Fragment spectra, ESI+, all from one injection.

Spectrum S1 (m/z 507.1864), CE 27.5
# ++++ [> 50 %]
151.0390 [C8H7O3+]
# +++ [20–50 %]
137.0597 [C8H9O2+]
# ++ [5–20 %]
327.1227 [C19H19O5+] 345.1335 [C19H21O6+]
# + [≤ 5 %]
65.0393 67.0549 70.0658 85.0291 95.0497 108.0210 122.0364 131.0496 141.0545 143.0489 159.0807 175.0758 191.0700 203.0703 315.1225
ID: Composition C25H31O11+; not identified further. (p = 1.00).

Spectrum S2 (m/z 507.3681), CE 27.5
# ++++ [> 50 %]
67.0550 [C5H7+] 81.0705 [C6H9+] 109.1015 [C8H13+]
# +++ [20–50 %]
55.0551 [C4H7+] 79.0549 [C6H7+] 91.0548 [C7H7+] 93.0704 [C7H9+] 95.0861 [C7H11+] 107.0860 [C8H11+] 229.1435 [C12H21O4+] 261.2219 [C18H29O+] 489.3578 [C30H49O5+ (H2O lost)] 507.3661 [C30H51O6+ precursor]
# ++ [5–20 %]
69.0707 [C5H9+] 83.0861 [C6H11+] 97.1015 [C7H13+] 105.0703 [C8H9+] 119.0857 [C9H11+] 121.1014 [C9H13+] 131.0858 [C10H11+] 133.1013 [C10H13+] 135.1171 [C10H15+] 145.1013 [C11H13+] 147.1172 [C11H15+] 173.1173 [C9H17O3+] 189.1124 [C9H17O4+] 227.1282 [C12H19O4+] 335.2579 [C21H35O3+]
ID: Composition C30H51O6+; not identified further. (p = 0.99).

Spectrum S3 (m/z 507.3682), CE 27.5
# ++++ [> 50 %]
67.0551 [C5H7+] 79.0550 [C6H7+] 81.0706 [C6H9+] 91.0548 [C7H7+] 93.0705 [C7H9+] 95.0861 [C7H11+] 105.0703 [C8H9+] 471.3470 [C30H47O4+ (2 H2O lost)] 489.3576 [C30H49O5+ (H2O lost)]
# +++ [20–50 %]
55.0551 [C4H7+] 69.0707 [C5H9+] 71.0863 [C5H11+] 83.0862 [C6H11+] 97.1016 [C7H13+] 99.0809 [C6H11O+] 107.0860 [C8H11+] 109.1016 [C8H13+] 117.0702 [C9H9+] 119.0859 [C9H11+] 121.1014 [C9H13+] 131.0857 [C10H11+] 133.1013 [C10H13+] 143.0856 [C11H11+] 145.1013 [C11H13+] 157.1011 [C12H13+] 375.2531 [C23H35O4+] 453.3369 [C30H45O3+ (3 H2O lost)]
# ++ [5–20 %]
147.1171 [C11H15+]
ID: Composition C30H51O6+; not identified further. (p = 1.00).

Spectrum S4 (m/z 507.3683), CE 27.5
# ++++ [> 50 %]
67.0551 [C5H7+] 81.0707 [C6H9+] 109.1016 [C8H13+]
# +++ [20–50 %]
55.0551 [C4H7+] 79.0549 [C6H7+] 91.0547 [C7H7+] 93.0705 [C7H9+] 95.0861 [C7H11+] 105.0704 [C8H9+] 107.0860 [C8H11+] 119.0858 [C9H11+] 229.1430 [C12H21O4+] 261.2224 [C18H29O+] 489.3564 507.3647 [C30H51O6+ precursor]
# ++ [5–20 %]
69.0706 [C5H9+] 83.0862 [C6H11+] 97.1020 [C7H13+] 121.1014 [C9H13+] 123.1173 [C9H15+] 125.0960 [C8H13O+] 131.0855 [C10H11+] 133.1012 [C10H13+] 135.1170 [C10H15+] 145.1013 [C11H13+] 173.1173 [C9H17O3+] 173.1327 [C13H17+] 335.2571
ID: Composition C30H51O6+; not identified further. (p = 0.99).

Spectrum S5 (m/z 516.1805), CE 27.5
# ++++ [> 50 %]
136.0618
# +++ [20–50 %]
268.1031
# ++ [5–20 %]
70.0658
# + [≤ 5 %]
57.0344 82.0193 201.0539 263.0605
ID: Not annotated.

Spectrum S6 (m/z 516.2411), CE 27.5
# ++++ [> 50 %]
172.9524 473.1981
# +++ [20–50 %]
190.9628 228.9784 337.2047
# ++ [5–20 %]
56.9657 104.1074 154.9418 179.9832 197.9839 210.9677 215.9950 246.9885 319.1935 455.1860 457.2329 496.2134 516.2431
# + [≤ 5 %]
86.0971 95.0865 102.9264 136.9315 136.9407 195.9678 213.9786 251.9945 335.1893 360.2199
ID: Not annotated.

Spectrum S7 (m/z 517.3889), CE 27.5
# ++++ [> 50 %]
517.3884 [C32H53O5+ precursor]
# +++ [20–50 %]
67.0550 [C5H7+] 79.0549 [C6H7+] 81.0705 [C6H9+] 91.0548 [C7H7+] 93.0704 [C7H9+] 95.0860 [C7H11+] 105.0703 [C8H9+] 119.0859 [C9H11+] 499.3788 [C32H51O4+ (H2O lost)]
# ++ [5–20 %]
55.0551 [C4H7+] 69.0707 [C5H9+] 83.0861 [C6H11+] 107.0860 [C8H11+] 109.1016 [C8H13+] 117.0702 [C9H9+] 121.1013 [C9H13+] 131.0856 [C10H11+] 133.1013 [C10H13+] 135.1167 [C10H15+] 143.0853 [C11H11+] 145.1012 [C11H13+] 147.1167 [C11H15+] 149.1326 [C11H17+] 159.1170 [C12H15+] 161.1326 [C12H17+] 173.1327 [C13H17+] 425.3415 [C29H45O2+ (C3H8O3 lost)]
ID: Composition C32H53O5+; not identified further. (p = 0.98).

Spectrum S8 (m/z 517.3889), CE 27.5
# ++++ [> 50 %]
517.3892 [C32H53O5+ precursor]
# +++ [20–50 %]
67.0551 [C5H7+] 79.0549 [C6H7+] 81.0706 [C6H9+] 93.0704 [C7H9+] 95.0861 [C7H11+] 105.0704 [C8H9+] 119.0859 [C9H11+] 499.3784 [C32H51O4+ (H2O lost)]
# ++ [5–20 %]
55.0551 [C4H7+] 69.0707 [C5H9+] 91.0548 [C7H7+] 107.0860 [C8H11+] 109.1016 [C8H13+] 117.0702 [C9H9+] 121.1014 [C9H13+] 131.0858 [C10H11+] 133.1012 [C10H13+] 135.1169 [C10H15+] 145.1012 [C11H13+] 147.1169 [C11H15+] 149.1330 [C11H17+] 157.1010 [C12H13+] 159.1170 [C12H15+] 161.1330 [C12H17+] 173.1331 [C13H17+] 425.3430 [C29H45O2+ (C3H8O3 lost)] 443.3530 [C29H47O3+ (C3H6O2 lost)]
ID: Composition C32H53O5+; not identified further. (p = 0.98).

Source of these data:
Species named by the depositors: Taraxacum mongolicum
Instrument: Q Exactive
Data set: Reference metabolome of Taraxacum mongolicum, several tissues, redundant spectra removed
